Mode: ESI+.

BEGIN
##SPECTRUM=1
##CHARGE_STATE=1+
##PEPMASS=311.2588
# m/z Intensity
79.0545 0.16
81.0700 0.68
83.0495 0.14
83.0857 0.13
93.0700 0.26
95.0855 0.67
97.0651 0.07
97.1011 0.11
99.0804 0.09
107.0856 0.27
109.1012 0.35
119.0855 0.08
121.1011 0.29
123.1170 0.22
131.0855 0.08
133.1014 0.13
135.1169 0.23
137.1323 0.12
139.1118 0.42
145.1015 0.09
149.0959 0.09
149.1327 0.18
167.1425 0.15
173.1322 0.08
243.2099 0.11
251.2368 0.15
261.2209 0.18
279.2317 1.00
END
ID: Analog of FA 18:2;O; mass difference +14.0157, +CH2. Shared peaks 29, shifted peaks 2. That gives C19H34O3 ([M+H]+). Likely change: one more CH2 (methylated form or homolog). The formula is firmer than the structure. RT = 7.2 min.
Peak formulas, by exact mass: 79.0545 = C6H7+; 81.0700 = C6H9+; 83.0857 = C6H11+; 93.0700 = C7H9+; 95.0855 = C7H11+; 97.1011 = C7H13+; 99.0804 = C6H11O+; 107.0856 = C8H11+; 109.1012 = C8H13+; 119.0855 = C9H11+; 121.1011 = C9H13+; 123.1170 = C9H15+; 131.0855 = C10H11+; 133.1014 = C10H13+; 135.1169 = C10H15+; 137.1323 = C10H17+; 139.1118 = C9H15O+; 145.1015 = C11H13+; 149.1327 = C11H17+; 167.1425 = C11H19O+; 243.2099 = C18H27+ loss of CH8O3; 251.2368 = C17H31O+ loss of C2H4O2; 261.2209 = C18H29O+ loss of CH6O2; 279.2317 = C18H31O2+ loss of CH4O

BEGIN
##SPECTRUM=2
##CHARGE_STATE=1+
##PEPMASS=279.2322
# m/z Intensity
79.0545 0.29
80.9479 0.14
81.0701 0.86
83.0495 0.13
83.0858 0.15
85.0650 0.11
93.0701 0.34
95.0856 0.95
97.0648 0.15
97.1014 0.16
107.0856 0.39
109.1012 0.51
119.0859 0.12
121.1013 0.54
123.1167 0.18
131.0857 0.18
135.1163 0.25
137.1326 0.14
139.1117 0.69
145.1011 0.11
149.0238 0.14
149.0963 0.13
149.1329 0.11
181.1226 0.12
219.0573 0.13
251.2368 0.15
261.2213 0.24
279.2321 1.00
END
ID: Composition C18H31O2+; not identified further. Class: Fatty Acyls. RT = 7.2 min.
Peak formulas, by exact mass: 79.0545 = C6H7+; 81.0701 = C6H9+; 83.0495 = C5H7O+; 83.0858 = C6H11+; 85.0650 = C5H9O+; 93.0701 = C7H9+; 95.0856 = C7H11+; 97.0648 = C6H9O+; 97.1014 = C7H13+; 107.0856 = C8H11+; 109.1012 = C8H13+; 119.0859 = C9H11+; 121.1013 = C9H13+; 123.1167 = C9H15+; 131.0857 = C10H11+; 135.1163 = C10H15+; 137.1326 = C10H17+; 139.1117 = C9H15O+; 145.1011 = C11H13+; 149.0963 = C10H13O+; 149.1329 = C11H17+; 181.1226 = C11H17O2+ loss of C7H14; 251.2368 = C17H31O+ loss of CO; 261.2213 = C18H29O+ loss of H2O; 279.2321 = C18H31O2+ (precursor)

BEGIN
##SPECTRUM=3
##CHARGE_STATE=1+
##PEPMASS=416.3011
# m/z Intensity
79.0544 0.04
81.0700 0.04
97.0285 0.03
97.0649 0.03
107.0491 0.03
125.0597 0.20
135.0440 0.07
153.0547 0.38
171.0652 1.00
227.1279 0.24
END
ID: Composition C22H42NO6+; not identified further. Class: Carboxylic acids and derivatives. RT = 7.2 min.
Peak formulas, by exact mass: 125.0597 = C7H9O2+; 135.0440 = C8H7O2+; 153.0547 = C8H9O3+; 171.0652 = C8H11O4+; 227.1279 = C12H19O4+

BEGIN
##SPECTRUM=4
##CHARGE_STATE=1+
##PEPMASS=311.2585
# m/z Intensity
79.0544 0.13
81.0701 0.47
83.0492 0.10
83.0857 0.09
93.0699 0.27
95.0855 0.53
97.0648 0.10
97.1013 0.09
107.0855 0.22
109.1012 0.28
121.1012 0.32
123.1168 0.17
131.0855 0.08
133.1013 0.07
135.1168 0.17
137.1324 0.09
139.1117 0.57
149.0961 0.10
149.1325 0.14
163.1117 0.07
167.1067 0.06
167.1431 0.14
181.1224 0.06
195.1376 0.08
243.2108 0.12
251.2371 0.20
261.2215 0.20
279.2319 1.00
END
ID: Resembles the [M+H]+ spectrum of FA 18:2;O (m/z 297.2424); the precursor differs by +CH2. (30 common, 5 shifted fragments) Formula C19H34O3, [M+H]+. The scaffold is a hypothesis. RT = 7.2 min.
Peak formulas, by exact mass: 79.0544 = C6H7+; 81.0701 = C6H9+; 83.0857 = C6H11+; 93.0699 = C7H9+; 95.0855 = C7H11+; 97.1013 = C7H13+; 107.0855 = C8H11+; 109.1012 = C8H13+; 121.1012 = C9H13+; 123.1168 = C9H15+; 131.0855 = C10H11+; 133.1013 = C10H13+; 135.1168 = C10H15+; 137.1324 = C10H17+; 139.1117 = C9H15O+; 149.1325 = C11H17+; 163.1117 = C11H15O+; 167.1431 = C11H19O+; 195.1376 = C12H19O2+; 243.2108 = C18H27+ loss of CH8O3; 251.2371 = C17H31O+ loss of C2H4O2; 261.2215 = C18H29O+ loss of CH6O2; 279.2319 = C18H31O2+ loss of CH4O

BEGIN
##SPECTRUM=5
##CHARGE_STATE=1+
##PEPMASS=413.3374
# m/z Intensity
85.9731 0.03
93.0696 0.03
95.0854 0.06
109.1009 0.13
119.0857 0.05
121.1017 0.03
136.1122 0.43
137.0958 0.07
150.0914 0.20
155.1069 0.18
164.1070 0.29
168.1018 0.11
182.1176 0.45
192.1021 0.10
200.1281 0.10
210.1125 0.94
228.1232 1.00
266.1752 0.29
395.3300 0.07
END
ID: Tentative composition C23H45N2O4+. RT = 7.4 min.
Peak formulas, by exact mass: 95.0854 = C7H11+; 109.1009 = C8H13+; 119.0857 = C9H11+; 136.1122 = C9H14N+; 137.0958 = C9H13O+; 150.0914 = C9H12NO+; 155.1069 = C9H15O2+; 164.1070 = C10H14NO+; 168.1018 = C9H14NO2+; 182.1176 = C10H16NO2+; 192.1021 = C11H14NO2+; 200.1281 = C10H18NO3+; 210.1125 = C11H16NO3+; 228.1232 = C11H18NO4+

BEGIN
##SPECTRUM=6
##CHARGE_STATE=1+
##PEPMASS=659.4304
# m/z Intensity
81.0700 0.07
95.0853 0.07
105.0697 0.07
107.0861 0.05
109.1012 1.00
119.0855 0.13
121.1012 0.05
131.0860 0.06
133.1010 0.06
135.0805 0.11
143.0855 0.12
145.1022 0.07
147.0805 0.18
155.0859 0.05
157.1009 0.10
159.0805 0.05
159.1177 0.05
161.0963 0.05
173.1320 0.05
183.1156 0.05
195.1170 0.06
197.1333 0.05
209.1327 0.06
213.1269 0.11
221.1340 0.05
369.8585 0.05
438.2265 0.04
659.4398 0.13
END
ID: C42H58O6, [M+H]+: Fucoxanthin or an isomer (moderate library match). CC(=O)OC1CC(C)(C)C(=C=CC(C)=CC=CC(C)=CC=CC=C(C)C=CC=C(C)C(=O)CC23OC2(C)CC(O)CC3(C)C)C(C)(O)C1. Compound class: Prenol lipids. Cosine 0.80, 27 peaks. RT = 7.5 min.
Peak formulas, by exact mass: 81.0700 = C6H9+; 95.0853 = C7H11+; 105.0697 = C8H9+; 107.0861 = C8H11+; 109.1012 = C8H13+; 119.0855 = C9H11+; 121.1012 = C9H13+; 131.0860 = C10H11+; 133.1010 = C10H13+; 135.0805 = C9H11O+; 143.0855 = C11H11+; 145.1022 = C11H13+; 147.0805 = C10H11O+; 157.1009 = C12H13+; 159.0805 = C11H11O+; 159.1177 = C12H15+; 161.0963 = C11H13O+; 173.1320 = C13H17+; 195.1170 = C15H15+; 197.1333 = C15H17+; 209.1327 = C16H17+; 213.1269 = C15H17O+

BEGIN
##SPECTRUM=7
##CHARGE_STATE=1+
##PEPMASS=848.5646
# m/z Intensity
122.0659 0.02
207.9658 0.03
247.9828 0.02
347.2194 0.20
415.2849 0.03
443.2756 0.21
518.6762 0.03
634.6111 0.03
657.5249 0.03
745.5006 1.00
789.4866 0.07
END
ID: No confident match or formula. RT = 7.6 min

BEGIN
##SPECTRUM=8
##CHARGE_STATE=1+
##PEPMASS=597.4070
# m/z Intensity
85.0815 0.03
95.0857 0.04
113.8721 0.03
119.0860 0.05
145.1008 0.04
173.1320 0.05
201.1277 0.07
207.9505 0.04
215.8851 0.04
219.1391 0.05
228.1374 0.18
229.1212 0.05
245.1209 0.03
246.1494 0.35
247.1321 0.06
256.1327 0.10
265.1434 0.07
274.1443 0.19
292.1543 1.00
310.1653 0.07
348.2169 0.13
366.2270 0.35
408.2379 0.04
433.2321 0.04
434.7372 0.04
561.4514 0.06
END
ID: Level 4: C28H53N8O6+. RT = 7.7 min.
Peak formulas, by exact mass: 95.0857 = C7H11+; 119.0860 = C9H11+; 173.1320 = C13H17+; 201.1277 = C14H17O+; 219.1391 = C14H19O2+; 246.1494 = C15H20NO2+; 247.1321 = C15H19O3+; 256.1327 = C16H18NO2+; 265.1434 = C15H21O4+; 274.1443 = C16H20NO3+; 292.1543 = C16H22NO4+; 348.2169 = C20H30NO4+; 366.2270 = C20H32NO5+

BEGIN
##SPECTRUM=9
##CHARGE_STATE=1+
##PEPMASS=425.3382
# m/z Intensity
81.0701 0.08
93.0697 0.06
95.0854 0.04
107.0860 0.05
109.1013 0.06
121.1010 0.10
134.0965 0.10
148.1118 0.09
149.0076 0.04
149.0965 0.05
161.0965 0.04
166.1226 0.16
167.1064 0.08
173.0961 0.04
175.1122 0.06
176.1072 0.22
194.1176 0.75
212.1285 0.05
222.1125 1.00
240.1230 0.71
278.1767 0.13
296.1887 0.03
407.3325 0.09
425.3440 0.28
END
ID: Likely formula C24H41NO4 ([M+NH4]+, ion C24H45N2O4+). RT = 7.7 min.
Peak formulas, by exact mass: 81.0701 = C6H9+; 93.0697 = C7H9+; 95.0854 = C7H11+; 107.0860 = C8H11+; 109.1013 = C8H13+; 121.1010 = C9H13+; 134.0965 = C9H12N+; 148.1118 = C10H14N+; 149.0965 = C10H13O+; 161.0965 = C11H13O+; 166.1226 = C10H16NO+; 167.1064 = C10H15O2+; 173.0961 = C12H13O+; 175.1122 = C12H15O+; 176.1072 = C11H14NO+; 194.1176 = C11H16NO2+; 212.1285 = C11H18NO3+; 222.1125 = C12H16NO3+; 240.1230 = C12H18NO4+

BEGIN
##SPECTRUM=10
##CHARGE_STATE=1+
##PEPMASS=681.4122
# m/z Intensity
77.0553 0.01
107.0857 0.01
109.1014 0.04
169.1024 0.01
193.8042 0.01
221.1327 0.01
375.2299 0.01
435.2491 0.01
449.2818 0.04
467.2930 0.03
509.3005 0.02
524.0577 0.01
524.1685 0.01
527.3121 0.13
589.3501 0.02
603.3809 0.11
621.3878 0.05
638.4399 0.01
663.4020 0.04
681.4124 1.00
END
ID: Likely formula C42H58O6 ([M+Na]+, ion C42H58NaO6+). Class: Prenol lipids. RT = 7.8 min.
Possible structures for C42H58O6 [M+Na]+ (probability): Fucoxanthin, CC(=O)OC1CC(C)(C)C(=C=CC(C)=CC=CC(C)=CC=CC=C(C)C=CC=C(C)C(=O)CC23OC2(C)CC(O)CC3(C)C)C(C)(O)C1: 0.30; something else: 0.70
Peak formulas, by exact mass: 107.0857 = C8H11+; 109.1014 = C8H13+; 221.1327 = C17H17+; 375.2299 = C24H32NaO2+; 435.2491 = C26H36NaO4+; 449.2818 = C31H38NaO+; 509.3005 = C33H42NaO3+; 527.3121 = C33H44NaO4+; 663.4020 = C42H56NaO5+ loss of H2O; 681.4124 = C42H58NaO6+ (precursor)

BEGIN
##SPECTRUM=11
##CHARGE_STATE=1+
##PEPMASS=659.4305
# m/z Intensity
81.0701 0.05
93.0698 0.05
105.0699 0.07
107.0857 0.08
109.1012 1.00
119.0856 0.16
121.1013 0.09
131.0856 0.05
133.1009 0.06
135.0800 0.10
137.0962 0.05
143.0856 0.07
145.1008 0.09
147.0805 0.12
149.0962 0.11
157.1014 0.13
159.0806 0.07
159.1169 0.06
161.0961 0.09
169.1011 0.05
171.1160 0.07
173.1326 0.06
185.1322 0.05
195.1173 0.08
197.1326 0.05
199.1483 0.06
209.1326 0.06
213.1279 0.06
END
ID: C42H58O6, seen as [M+H]+. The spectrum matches Fucoxanthin, CC(=O)OC1CC(C)(C)C(=C=CC(C)=CC=CC(C)=CC=CC=C(C)C=CC=C(C)C(=O)CC23OC2(C)CC(O)CC3(C)C)C(C)(O)C1 (MSI level 2). Class: Lipids and lipid-like molecules / Prenol lipids. RT = 7.8 min.
Peak formulas, by exact mass: 81.0701 = C6H9+; 93.0698 = C7H9+; 105.0699 = C8H9+; 107.0857 = C8H11+; 109.1012 = C8H13+; 119.0856 = C9H11+; 121.1013 = C9H13+; 131.0856 = C10H11+; 133.1009 = C10H13+; 135.0800 = C9H11O+; 137.0962 = C9H13O+; 143.0856 = C11H11+; 145.1008 = C11H13+; 147.0805 = C10H11O+; 149.0962 = C10H13O+; 157.1014 = C12H13+; 159.0806 = C11H11O+; 159.1169 = C12H15+; 161.0961 = C11H13O+; 169.1011 = C13H13+; 171.1160 = C13H15+; 173.1326 = C13H17+; 185.1322 = C14H17+; 195.1173 = C15H15+; 197.1326 = C15H17+; 199.1483 = C15H19+; 209.1326 = C16H17+; 213.1279 = C15H17O+

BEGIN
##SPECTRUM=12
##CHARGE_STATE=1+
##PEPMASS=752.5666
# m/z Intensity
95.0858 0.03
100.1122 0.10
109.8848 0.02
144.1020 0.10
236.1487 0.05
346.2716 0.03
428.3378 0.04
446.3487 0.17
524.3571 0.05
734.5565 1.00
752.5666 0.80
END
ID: Formula only (level 4): C43H77NO9, [M+H]+. RT = 7.9 min.
Peak formulas, by exact mass: 100.1122 = C6H14N+; 144.1020 = C7H14NO2+; 236.1487 = C10H22NO5+; 446.3487 = C24H48NO6+; 524.3571 = C29H50NO7+; 734.5565 = C43H76NO8+ loss of H2O; 752.5666 = C43H78NO9+ (precursor)

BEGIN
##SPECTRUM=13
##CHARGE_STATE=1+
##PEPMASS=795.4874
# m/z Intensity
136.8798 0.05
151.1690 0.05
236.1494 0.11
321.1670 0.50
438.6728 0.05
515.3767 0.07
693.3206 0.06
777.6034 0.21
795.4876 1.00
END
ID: No annotation. RT = 7.9 min

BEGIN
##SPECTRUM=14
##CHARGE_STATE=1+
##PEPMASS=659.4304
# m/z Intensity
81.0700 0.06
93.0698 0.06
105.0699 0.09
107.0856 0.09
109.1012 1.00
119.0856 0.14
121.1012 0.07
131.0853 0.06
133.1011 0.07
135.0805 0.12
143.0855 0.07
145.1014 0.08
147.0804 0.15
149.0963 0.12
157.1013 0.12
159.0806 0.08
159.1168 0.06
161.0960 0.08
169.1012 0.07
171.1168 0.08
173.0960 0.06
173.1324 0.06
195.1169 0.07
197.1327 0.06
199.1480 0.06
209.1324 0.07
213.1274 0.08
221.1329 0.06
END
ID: [M+H]+, C42H58O6, CC(=O)OC1CC(C)(C)C(=C=CC(C)=CC=CC(C)=CC=CC=C(C)C=CC=C(C)C(=O)CC23OC2(C)CC(O)CC3(C)C)C(C)(O)C1, Fucoxanthin [level 2]. Belongs to Lipids and lipid-like molecules / Prenol lipids. RT = 7.9 min.
Peak formulas, by exact mass: 81.0700 = C6H9+; 93.0698 = C7H9+; 105.0699 = C8H9+; 107.0856 = C8H11+; 109.1012 = C8H13+; 119.0856 = C9H11+; 121.1012 = C9H13+; 131.0853 = C10H11+; 133.1011 = C10H13+; 135.0805 = C9H11O+; 143.0855 = C11H11+; 145.1014 = C11H13+; 147.0804 = C10H11O+; 149.0963 = C10H13O+; 157.1013 = C12H13+; 159.0806 = C11H11O+; 159.1168 = C12H15+; 161.0960 = C11H13O+; 169.1012 = C13H13+; 171.1168 = C13H15+; 173.0960 = C12H13O+; 173.1324 = C13H17+; 195.1169 = C15H15+; 197.1327 = C15H17+; 199.1480 = C15H19+; 209.1324 = C16H17+; 213.1274 = C15H17O+; 221.1329 = C17H17+

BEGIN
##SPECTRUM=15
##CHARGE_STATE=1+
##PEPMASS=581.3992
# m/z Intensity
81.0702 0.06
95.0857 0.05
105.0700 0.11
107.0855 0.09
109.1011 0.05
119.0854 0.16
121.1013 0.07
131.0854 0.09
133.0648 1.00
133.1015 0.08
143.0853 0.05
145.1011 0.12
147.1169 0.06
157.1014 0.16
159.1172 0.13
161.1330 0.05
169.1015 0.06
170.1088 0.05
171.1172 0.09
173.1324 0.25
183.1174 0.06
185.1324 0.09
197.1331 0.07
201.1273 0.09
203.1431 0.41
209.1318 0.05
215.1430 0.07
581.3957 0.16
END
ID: Likely formula C40H52O3 ([M+H]+, ion C40H53O3+). Class: Prenol lipids. RT = 8.5 min.
Possible structures for C40H52O3 [M+H]+ (probability): Phoenicoxanthin, CC(C=CC=C(C)C=CC1=C(C)C(=O)CCC1(C)C)=CC=CC=C(C)C=CC=C(C)C=CC1=C(C)C(=O)C(O)CC1(C)C: 0.15; something else: 0.85
Peak formulas, by exact mass: 81.0702 = C6H9+; 95.0857 = C7H11+; 105.0700 = C8H9+; 107.0855 = C8H11+; 109.1011 = C8H13+; 119.0854 = C9H11+; 121.1013 = C9H13+; 131.0854 = C10H11+; 133.0648 = C9H9O+; 133.1015 = C10H13+; 143.0853 = C11H11+; 145.1011 = C11H13+; 147.1169 = C11H15+; 157.1014 = C12H13+; 159.1172 = C12H15+; 161.1330 = C12H17+; 169.1015 = C13H13+; 171.1172 = C13H15+; 173.1324 = C13H17+; 183.1174 = C14H15+; 185.1324 = C14H17+; 197.1331 = C15H17+; 201.1273 = C14H17O+; 203.1431 = C14H19O+; 209.1318 = C16H17+; 215.1430 = C15H19O+; 581.3957 = C40H53O3+ (precursor)

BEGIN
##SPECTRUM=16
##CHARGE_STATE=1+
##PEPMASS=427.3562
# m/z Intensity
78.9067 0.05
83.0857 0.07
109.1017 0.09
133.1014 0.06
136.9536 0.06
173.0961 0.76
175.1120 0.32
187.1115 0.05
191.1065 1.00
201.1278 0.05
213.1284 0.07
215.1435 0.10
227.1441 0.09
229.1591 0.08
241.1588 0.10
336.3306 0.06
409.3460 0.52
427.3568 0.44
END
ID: Likely formula C29H46O2 ([M+H]+, ion C29H47O2+). Class: Steroids and steroid derivatives. RT = 8.6 min.
Possible structures for C29H46O2 [M+H]+ (probability): CCC(CCC(C)C1CCC2C3=C(CCC21C)C1(C)CCC(O)CC1=CC3=O)C(C)C: 0.31; something else: 0.69
Peak formulas, by exact mass: 83.0857 = C6H11+; 109.1017 = C8H13+; 133.1014 = C10H13+; 173.0961 = C12H13O+; 175.1120 = C12H15O+; 187.1115 = C13H15O+; 191.1065 = C12H15O2+; 201.1278 = C14H17O+; 213.1284 = C15H17O+; 215.1435 = C15H19O+; 227.1441 = C16H19O+; 229.1591 = C16H21O+; 241.1588 = C17H21O+; 409.3460 = C29H45O+ loss of H2O; 427.3568 = C29H47O2+ (precursor)

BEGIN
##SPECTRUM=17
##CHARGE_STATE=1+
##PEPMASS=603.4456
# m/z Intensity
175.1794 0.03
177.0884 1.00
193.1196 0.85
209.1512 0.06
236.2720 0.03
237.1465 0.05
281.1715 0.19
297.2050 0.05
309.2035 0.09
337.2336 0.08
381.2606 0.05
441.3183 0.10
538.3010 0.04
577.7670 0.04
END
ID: Not annotated. RT = 8.6 min

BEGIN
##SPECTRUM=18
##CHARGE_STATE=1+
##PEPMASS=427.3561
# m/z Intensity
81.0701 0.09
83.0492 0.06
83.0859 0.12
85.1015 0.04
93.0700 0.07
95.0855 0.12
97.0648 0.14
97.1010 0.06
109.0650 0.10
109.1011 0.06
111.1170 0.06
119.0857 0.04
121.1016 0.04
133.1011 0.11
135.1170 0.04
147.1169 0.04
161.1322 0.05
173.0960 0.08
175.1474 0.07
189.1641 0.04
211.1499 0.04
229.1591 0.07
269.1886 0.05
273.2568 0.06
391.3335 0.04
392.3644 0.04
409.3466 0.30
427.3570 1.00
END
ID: Composition C29H47O2+; not identified further. Class: Steroids and steroid derivatives. RT = 8.6 min.
Peak formulas, by exact mass: 81.0701 = C6H9+; 83.0492 = C5H7O+; 83.0859 = C6H11+; 85.1015 = C6H13+; 93.0700 = C7H9+; 95.0855 = C7H11+; 97.0648 = C6H9O+; 97.1010 = C7H13+; 109.0650 = C7H9O+; 109.1011 = C8H13+; 111.1170 = C8H15+; 119.0857 = C9H11+; 121.1016 = C9H13+; 133.1011 = C10H13+; 135.1170 = C10H15+; 147.1169 = C11H15+; 161.1322 = C12H17+; 173.0960 = C12H13O+; 175.1474 = C13H19+; 189.1641 = C14H21+; 229.1591 = C16H21O+; 273.2568 = C20H33+; 409.3466 = C29H45O+ loss of H2O; 427.3570 = C29H47O2+ (precursor)

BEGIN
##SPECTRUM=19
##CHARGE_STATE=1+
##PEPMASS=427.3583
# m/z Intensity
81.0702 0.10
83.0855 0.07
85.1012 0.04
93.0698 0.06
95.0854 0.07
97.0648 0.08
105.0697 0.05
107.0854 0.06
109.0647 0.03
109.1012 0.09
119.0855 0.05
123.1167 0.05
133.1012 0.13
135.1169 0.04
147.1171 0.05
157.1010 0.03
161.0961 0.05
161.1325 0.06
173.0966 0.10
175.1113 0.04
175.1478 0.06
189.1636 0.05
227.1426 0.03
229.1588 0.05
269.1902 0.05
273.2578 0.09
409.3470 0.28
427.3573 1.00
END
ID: Likely formula C29H46O2 ([M+H]+, ion C29H47O2+). Class: Steroids and steroid derivatives. RT = 8.7 min.
Possible structures for C29H46O2 [M+H]+ (probability): Stigmast-4-ene-3,6-dione, CCC(CCC(C)C1CCC2C3CC(=O)C4=CC(=O)CCC4(C)C3CCC12C)C(C)C: 0.14; something else: 0.86
Peak formulas, by exact mass: 81.0702 = C6H9+; 83.0855 = C6H11+; 85.1012 = C6H13+; 93.0698 = C7H9+; 95.0854 = C7H11+; 97.0648 = C6H9O+; 105.0697 = C8H9+; 107.0854 = C8H11+; 109.0647 = C7H9O+; 109.1012 = C8H13+; 119.0855 = C9H11+; 123.1167 = C9H15+; 133.1012 = C10H13+; 135.1169 = C10H15+; 147.1171 = C11H15+; 157.1010 = C12H13+; 161.0961 = C11H13O+; 161.1325 = C12H17+; 173.0966 = C12H13O+; 175.1113 = C12H15O+; 175.1478 = C13H19+; 189.1636 = C14H21+; 227.1426 = C16H19O+; 229.1588 = C16H21O+; 269.1902 = C19H25O+; 273.2578 = C20H33+; 409.3470 = C29H45O+ loss of H2O; 427.3573 = C29H47O2+ (precursor)

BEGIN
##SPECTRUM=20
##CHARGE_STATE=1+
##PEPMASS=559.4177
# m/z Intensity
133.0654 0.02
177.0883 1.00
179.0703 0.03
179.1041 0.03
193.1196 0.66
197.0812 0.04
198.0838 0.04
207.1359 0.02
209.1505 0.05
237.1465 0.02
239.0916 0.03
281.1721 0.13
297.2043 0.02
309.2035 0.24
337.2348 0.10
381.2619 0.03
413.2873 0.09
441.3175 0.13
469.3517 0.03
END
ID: Not annotated. RT = 8.8 min

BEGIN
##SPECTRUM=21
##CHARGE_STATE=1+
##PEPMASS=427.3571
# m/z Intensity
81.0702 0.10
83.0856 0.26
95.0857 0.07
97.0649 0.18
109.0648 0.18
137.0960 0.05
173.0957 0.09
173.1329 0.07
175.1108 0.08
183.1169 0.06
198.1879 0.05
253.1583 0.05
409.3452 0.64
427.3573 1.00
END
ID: Composition C29H47O2+; not identified further. Class: Steroids and steroid derivatives. RT = 8.8 min.
Peak formulas, by exact mass: 81.0702 = C6H9+; 83.0856 = C6H11+; 95.0857 = C7H11+; 97.0649 = C6H9O+; 109.0648 = C7H9O+; 137.0960 = C9H13O+; 173.0957 = C12H13O+; 173.1329 = C13H17+; 183.1169 = C14H15+; 409.3452 = C29H45O+ loss of H2O; 427.3573 = C29H47O2+ (precursor)

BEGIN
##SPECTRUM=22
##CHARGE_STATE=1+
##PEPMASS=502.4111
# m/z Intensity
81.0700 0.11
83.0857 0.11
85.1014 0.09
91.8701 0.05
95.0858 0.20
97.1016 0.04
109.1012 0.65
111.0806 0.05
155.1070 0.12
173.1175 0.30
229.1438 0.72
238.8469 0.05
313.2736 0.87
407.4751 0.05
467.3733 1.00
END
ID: Composition C28H56NO6+; not identified further. Class: Glycerolipids. RT = 8.8 min.
Peak formulas, by exact mass: 81.0700 = C6H9+; 83.0857 = C6H11+; 85.1014 = C6H13+; 95.0858 = C7H11+; 97.1016 = C7H13+; 109.1012 = C8H13+; 111.0806 = C7H11O+; 155.1070 = C9H15O2+; 173.1175 = C9H17O3+; 229.1438 = C12H21O4+; 313.2736 = C19H37O3+; 467.3733 = C28H51O5+ loss of H2O + NH3

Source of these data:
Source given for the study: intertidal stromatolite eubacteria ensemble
Acquired on: Q Exactive
Preparation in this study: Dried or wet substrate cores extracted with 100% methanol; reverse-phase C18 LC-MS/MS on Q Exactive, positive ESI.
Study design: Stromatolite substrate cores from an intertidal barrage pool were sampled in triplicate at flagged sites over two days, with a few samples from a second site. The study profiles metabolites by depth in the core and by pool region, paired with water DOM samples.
Sample metadata: extract: methanol (100%); core depth: top; method: C18 reverse phase, positive ESI, Q Exactive; material: stromatolite substrate core
Data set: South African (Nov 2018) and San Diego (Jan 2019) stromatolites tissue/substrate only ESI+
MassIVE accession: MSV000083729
